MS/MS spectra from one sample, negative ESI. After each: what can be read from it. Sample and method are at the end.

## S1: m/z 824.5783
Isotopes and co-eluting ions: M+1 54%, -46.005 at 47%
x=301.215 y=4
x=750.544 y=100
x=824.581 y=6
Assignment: The ion is C46H83NO9P-. Likely class: Glycerophospholipids. Elutes at 2.2 min. CE 30.
Assigned peaks: 750.544 = C43H77NO7P- (C3H6O2 lost); 824.581 = precursor

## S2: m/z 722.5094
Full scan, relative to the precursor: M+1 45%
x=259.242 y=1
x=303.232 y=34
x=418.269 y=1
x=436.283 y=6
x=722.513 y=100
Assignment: Likely formula C41H74NO7P ([M-H]-, ion C41H73NO7P-). Likely class: Glycerophospholipids. Elutes at 2.2 min. CE 30.
Assigned peaks: 303.232 = C20H31O2-; 436.283 = C21H43NO6P-; 722.513 = precursor

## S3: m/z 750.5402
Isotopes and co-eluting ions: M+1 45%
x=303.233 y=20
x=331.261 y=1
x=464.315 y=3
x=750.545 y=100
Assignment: Lipid PE O-38:5 (C43H78NO7P, [M-H]-); chains and positions are not fixed. Elutes at 2.2 min. CE 30.
Assigned peaks: 303.233 = C20H31O2-; 331.261 = C22H35O2-; 464.315 = C23H47NO6P-; 750.545 = precursor

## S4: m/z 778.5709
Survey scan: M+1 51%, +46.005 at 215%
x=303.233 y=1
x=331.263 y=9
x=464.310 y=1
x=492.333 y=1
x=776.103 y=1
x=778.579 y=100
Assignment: Lipid PE O-40:5 (C45H82NO7P, [M-H]-); chains and positions are not fixed. Elutes at 2.2 min. CE 30.
Assigned peaks: 303.233 = C20H31O2-; 331.263 = C22H35O2-; 778.579 = precursor

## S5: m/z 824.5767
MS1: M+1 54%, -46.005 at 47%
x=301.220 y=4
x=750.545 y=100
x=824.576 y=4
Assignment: The ion is C46H83NO9P-. Likely class: Glycerophospholipids. Elutes at 2.2 min. CE 30.
Assigned peaks: 750.545 = C43H77NO7P- (C3H6O2 lost); 824.576 = precursor

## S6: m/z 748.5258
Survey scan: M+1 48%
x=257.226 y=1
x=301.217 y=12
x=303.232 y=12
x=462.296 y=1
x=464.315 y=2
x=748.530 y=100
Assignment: Likely formula C43H76NO7P ([M-H]-, ion C43H75NO7P-). Likely class: Glycerophospholipids. Elutes at 2.2 min. CE 30.
Assigned peaks: 257.226 = C19H29-; 301.217 = C20H29O2-; 303.232 = C20H31O2-; 462.296 = C23H45NO6P-; 464.315 = C23H47NO6P-; 748.530 = precursor

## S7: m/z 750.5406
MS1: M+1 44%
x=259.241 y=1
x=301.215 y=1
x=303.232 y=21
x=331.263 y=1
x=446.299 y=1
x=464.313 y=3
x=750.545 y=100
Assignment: Lipid PE O-38:5 (C43H78NO7P, [M-H]-); chains and positions are not fixed. Elutes at 2.3 min. CE 30.
Assigned peaks: 303.232 = C20H31O2-; 331.263 = C22H35O2-; 464.313 = C23H47NO6P-; 750.545 = precursor

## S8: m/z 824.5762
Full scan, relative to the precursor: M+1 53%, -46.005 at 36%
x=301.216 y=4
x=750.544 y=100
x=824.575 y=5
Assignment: The ion is C46H83NO9P-. Likely class: Glycerophospholipids. Elutes at 2.3 min. CE 30.
Assigned peaks: 301.216 = C20H29O2-; 750.544 = C43H77NO7P- (C3H6O2 lost); 824.575 = precursor

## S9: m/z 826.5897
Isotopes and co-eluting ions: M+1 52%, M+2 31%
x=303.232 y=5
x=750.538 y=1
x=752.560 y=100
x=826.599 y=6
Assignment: The ion is C46H85NO9P-. Likely class: Glycerophospholipids. Elutes at 2.3 min. CE 30.
Assigned peaks: 303.232 = C20H31O2-; 752.560 = C43H79NO7P- (C3H6O2 lost); 826.599 = precursor

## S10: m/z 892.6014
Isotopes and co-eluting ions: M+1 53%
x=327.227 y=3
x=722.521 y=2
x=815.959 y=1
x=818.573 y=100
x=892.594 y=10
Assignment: Lipid PC 40:6 (C48H84NO8P, [M+CH3COO]-); chains and positions are not fixed. Elutes at 2.3 min. CE 30.

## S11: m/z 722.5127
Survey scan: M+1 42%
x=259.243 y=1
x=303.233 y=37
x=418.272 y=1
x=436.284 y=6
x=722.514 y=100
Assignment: Likely formula C41H74NO7P ([M-H]-, ion C41H73NO7P-). Likely class: Glycerophospholipids. Elutes at 2.3 min. CE 30.
Assigned peaks: 303.233 = C20H31O2-; 436.284 = C21H43NO6P-; 722.514 = precursor

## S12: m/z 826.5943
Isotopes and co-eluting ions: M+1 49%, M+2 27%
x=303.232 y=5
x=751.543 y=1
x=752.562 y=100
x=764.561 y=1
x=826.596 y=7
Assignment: Likely formula C44H82NO7P ([M+CH3COO]-, ion C46H85NO9P-). Likely class: Glycerophospholipids. Elutes at 2.3 min. CE 30.
Assigned peaks: 303.232 = C20H31O2-; 752.562 = C43H79NO7P- (C3H6O2 lost); 826.596 = precursor

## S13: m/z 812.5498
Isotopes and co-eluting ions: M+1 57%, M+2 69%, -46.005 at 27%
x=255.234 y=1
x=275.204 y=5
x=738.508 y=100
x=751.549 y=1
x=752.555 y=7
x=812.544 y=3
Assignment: The ion is C44H79NO10P-. Likely class: Glycerophospholipids. Elutes at 2.3 min. CE 30.
Assigned peaks: 738.508 = C41H73NO8P- (C3H6O2 lost); 812.544 = precursor

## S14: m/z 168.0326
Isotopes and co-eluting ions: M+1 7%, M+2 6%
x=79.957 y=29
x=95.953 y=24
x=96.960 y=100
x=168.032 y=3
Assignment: Likely formula C4H11NO4S ([M-H]-, ion C4H10NO4S-). Likely class: Organic sulfuric acids and derivatives. Elutes at 2.4 min. CE 30.
Chance of each structure for C4H11NO4S [M-H]-: [2-(dimethylamino)ethoxy]sulfonic acid, CN(C)CCOS(=O)(=O)O 0.18; 2-(ethylamino)ethyl hydrogen sulfate, CCNCCOS(=O)(=O)O 0.07; (2-amino-2-methylpropyl) hydrogen sulfate, CC(C)(N)COS(=O)(=O)O 0.03; something else 0.72
Assigned peaks: 96.960 = HO4S- (C4H9N lost); 168.032 = precursor

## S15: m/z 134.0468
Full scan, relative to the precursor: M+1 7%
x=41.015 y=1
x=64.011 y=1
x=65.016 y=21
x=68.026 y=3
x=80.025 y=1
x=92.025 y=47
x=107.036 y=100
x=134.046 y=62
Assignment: Putatively Adenine (C5H5N5, [M-H]-): Nc1ncnc2[nH]cnc12. Class: Organoheterocyclic compounds / Imidazopyrimidines. Elutes at 2.5 min. CE 30.
Assigned peaks: 65.016 = C3HN2- (C2H3N3 lost); 92.025 = C4H2N3- (CH2N2 lost); 107.036 = C4H3N4- (HCN lost); 134.046 = precursor

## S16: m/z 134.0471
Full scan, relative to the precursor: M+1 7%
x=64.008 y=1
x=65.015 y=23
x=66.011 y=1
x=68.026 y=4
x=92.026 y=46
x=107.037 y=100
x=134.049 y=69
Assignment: C5H5N5, seen as [M-H]-. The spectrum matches Adenine, Nc1ncnc2[nH]cnc12 (MSI level 2). Belongs to Imidazopyrimidines. Elutes at 2.5 min. CE 30.
Assigned peaks: 65.015 = C3HN2- (C2H3N3 lost); 92.026 = C4H2N3- (CH2N2 lost); 107.037 = C4H3N4- (HCN lost)

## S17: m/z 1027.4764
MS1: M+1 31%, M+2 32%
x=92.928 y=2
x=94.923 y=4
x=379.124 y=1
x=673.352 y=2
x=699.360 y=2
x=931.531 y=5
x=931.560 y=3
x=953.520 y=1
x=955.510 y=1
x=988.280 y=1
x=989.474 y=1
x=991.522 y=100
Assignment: Not annotated. Elutes at 2.5 min. CE 30.

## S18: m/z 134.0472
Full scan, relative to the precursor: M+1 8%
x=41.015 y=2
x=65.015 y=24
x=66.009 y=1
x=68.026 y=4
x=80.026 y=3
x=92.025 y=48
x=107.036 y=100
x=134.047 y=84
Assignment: Putatively Adenine (C5H5N5, [M-H]-): c1nc2c(N)ncnc2[nH]1 Isomers are not excluded. Compound class: Organoheterocyclic compounds / Imidazopyrimidines. Elutes at 2.6 min. CE 30.
Assigned peaks: 65.015 = C3HN2- (C2H3N3 lost); 80.026 = C3H2N3- (C2H2N2 lost); 92.025 = C4H2N3- (CH2N2 lost); 107.036 = C4H3N4- (HCN lost); 134.047 = precursor

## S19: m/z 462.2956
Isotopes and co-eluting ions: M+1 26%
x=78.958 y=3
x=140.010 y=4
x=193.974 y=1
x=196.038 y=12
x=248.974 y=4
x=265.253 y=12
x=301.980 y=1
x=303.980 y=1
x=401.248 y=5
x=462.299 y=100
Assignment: The ion is C23H45NO6P-. Likely class: Glycerophospholipids. Elutes at 2.8 min. CE 30.
Assigned peaks: 78.958 = O3P-; 196.038 = C5H11NO5P-; 265.253 = C18H33O-; 401.248 = C21H38O5P- (C2H7NO lost); 462.299 = precursor

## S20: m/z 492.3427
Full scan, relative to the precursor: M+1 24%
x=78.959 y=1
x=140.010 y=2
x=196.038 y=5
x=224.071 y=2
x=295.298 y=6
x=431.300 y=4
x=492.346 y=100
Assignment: The ion is C25H51NO6P-. Likely class: Glycerophospholipids. Elutes at 2.9 min. CE 30.
Assigned peaks: 78.959 = O3P-; 196.038 = C5H11NO5P-; 295.298 = C20H39O-; 492.346 = precursor

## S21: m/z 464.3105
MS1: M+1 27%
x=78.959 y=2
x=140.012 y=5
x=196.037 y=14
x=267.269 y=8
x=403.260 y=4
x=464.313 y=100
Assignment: The ion is C23H47NO6P-. Likely class: Glycerophospholipids. Elutes at 3.0 min. CE 30.
Assigned peaks: 78.959 = O3P-; 140.012 = C2H7NO4P-; 196.037 = C5H11NO5P-; 267.269 = C18H35O-; 403.260 = C21H40O5P- (C2H7NO lost); 464.313 = precursor

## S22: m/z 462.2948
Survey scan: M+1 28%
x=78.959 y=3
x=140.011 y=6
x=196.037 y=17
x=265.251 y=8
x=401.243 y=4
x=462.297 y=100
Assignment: The ion is C23H45NO6P-. Likely class: Glycerophospholipids. Elutes at 3.0 min. CE 30.
Assigned peaks: 78.959 = O3P-; 140.011 = C2H7NO4P-; 196.037 = C5H11NO5P-; 401.243 = C21H38O5P- (C2H7NO lost); 462.297 = precursor

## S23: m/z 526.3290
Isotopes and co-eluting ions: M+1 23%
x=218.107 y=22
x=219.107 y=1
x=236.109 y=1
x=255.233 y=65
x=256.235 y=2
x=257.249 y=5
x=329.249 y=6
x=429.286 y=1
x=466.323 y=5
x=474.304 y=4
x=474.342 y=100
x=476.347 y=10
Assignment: No confident match or formula. Elutes at 3.0 min. CE 30.

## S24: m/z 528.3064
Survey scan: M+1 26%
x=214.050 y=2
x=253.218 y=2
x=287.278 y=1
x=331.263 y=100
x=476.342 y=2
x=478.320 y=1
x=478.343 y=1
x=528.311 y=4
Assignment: Fragments are those of a lysophosphatidylethanolamine. Mass fits LPE 22:4, C27H48NO7P, as [M-H]-. Double-bond position and branching are not determined. Elutes at 3.0 min. CE 30.
Assigned peaks: 331.263 = C22H35O2-; 528.311 = precursor

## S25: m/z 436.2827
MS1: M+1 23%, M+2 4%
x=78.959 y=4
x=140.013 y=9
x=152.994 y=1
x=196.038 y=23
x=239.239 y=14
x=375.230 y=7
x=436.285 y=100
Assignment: The ion is C21H43NO6P-. Likely class: Glycerophospholipids. Elutes at 3.0 min. CE 30.
Assigned peaks: 78.959 = O3P-; 140.013 = C2H7NO4P-; 196.038 = C5H11NO5P-; 239.239 = C16H31O-; 375.230 = C19H36O5P- (C2H7NO lost); 436.285 = precursor

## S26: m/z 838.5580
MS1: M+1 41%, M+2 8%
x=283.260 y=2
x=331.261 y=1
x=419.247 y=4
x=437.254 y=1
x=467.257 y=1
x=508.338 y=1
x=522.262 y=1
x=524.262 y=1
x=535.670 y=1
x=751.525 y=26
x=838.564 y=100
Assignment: Lipid PS 40:4 (C46H82NO10P, [M-H]-); chains and positions are not fixed. Elutes at 3.0 min. CE 30.
Assigned peaks: 751.525 = C43H76O8P- (C3H5NO2 lost); 838.564 = precursor

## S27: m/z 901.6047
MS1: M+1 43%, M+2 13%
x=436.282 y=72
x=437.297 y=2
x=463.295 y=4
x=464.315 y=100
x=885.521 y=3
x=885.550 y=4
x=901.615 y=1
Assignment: The ion is C44H91N2O12P2-. Likely class: Glycerophospholipids. This ion alone may not settle the call. Elutes at 3.0 min. CE 30.

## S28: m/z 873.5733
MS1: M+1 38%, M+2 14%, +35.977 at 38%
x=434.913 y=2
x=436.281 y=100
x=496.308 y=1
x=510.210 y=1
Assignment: The ion is C42H87N2O12P2-. Likely class: Glycerophospholipids. This ion alone may not settle the call. Elutes at 3.0 min. CE 30.
Assigned peaks: 436.281 = C21H43NO6P-

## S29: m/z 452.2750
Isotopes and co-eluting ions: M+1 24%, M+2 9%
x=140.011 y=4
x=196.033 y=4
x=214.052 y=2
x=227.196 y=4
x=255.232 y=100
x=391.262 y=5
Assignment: Lipid: LPE 16:0 (C21H44NO7P, [M-H]-). Branching and the place of the chain on the backbone are not determined. Elutes at 3.2 min. CE 30.
Assigned peaks: 140.011 = C2H7NO4P-; 255.232 = C16H31O2-; 391.262 = C20H40O5P- (CH3NO2 lost)

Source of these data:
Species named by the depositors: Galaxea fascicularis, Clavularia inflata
Mass spectrometer: ABI Sciex 6600 TripleTOF
Preparation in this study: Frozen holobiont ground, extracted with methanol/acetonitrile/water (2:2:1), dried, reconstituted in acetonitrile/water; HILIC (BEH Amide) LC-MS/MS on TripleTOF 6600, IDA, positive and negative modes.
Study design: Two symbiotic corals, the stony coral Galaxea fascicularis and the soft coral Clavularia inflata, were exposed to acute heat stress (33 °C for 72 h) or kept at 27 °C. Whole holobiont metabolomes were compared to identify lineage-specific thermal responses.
Treatment: control (27 °C)
Time: 72 h
Method: HILIC, negative mode
Material: whole coral holobiont
Data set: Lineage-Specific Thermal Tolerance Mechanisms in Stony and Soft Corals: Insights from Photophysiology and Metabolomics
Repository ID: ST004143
